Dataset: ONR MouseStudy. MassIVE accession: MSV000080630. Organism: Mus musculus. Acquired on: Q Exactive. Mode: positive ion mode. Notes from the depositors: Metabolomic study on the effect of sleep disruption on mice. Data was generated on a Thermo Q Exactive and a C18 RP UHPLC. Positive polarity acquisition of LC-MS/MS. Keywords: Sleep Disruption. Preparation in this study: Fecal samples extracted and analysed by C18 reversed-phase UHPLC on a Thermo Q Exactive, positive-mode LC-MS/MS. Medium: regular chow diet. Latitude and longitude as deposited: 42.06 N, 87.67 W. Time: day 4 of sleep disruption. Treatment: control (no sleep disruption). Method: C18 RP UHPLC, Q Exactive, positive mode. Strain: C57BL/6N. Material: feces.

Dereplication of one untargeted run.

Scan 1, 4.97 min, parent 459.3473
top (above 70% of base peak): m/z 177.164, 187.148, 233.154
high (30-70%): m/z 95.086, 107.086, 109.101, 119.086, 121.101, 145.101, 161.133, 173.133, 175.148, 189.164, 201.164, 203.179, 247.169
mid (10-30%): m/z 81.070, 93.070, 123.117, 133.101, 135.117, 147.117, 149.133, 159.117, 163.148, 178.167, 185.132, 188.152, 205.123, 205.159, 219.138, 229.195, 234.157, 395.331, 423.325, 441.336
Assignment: C29H47O4+; most likely C29H46O4 as [M+H]+. No structure assigned. (p = 0.98)

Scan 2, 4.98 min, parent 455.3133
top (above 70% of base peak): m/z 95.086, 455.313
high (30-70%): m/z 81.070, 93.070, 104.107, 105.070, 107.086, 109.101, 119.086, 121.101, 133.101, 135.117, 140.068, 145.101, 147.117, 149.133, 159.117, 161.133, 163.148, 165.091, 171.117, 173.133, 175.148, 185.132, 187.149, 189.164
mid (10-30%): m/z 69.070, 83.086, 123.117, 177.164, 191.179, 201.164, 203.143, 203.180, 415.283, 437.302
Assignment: Ion formula C29H43O4+; adduct and structure open. (p = 1.00)

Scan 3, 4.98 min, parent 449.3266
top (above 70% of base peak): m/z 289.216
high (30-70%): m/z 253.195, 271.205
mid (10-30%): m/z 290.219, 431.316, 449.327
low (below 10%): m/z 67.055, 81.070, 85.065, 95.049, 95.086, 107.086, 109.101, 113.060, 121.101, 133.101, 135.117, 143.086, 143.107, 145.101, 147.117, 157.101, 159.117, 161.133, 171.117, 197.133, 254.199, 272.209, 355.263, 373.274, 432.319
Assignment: Ion formula C27H45O5+; adduct and structure open. (p = 1.00)

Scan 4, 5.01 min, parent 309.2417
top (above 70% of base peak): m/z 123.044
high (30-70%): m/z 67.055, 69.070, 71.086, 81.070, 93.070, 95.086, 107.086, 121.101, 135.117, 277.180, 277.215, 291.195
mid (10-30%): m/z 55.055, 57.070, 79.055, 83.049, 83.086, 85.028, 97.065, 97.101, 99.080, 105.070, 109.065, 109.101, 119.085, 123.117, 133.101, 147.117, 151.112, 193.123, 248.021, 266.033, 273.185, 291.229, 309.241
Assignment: Ion formula C19H33O3+; adduct and structure open. (p = 0.99)

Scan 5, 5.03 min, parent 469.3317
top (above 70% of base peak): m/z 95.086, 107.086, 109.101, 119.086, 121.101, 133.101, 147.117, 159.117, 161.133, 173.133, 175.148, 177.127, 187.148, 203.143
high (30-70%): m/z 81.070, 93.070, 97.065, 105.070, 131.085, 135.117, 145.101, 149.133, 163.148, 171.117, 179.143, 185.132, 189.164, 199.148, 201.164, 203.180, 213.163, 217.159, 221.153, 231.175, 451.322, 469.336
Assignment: Ion formula C30H45O4+; adduct and structure open. Likely class: Prenol lipids. (p = 1.00)
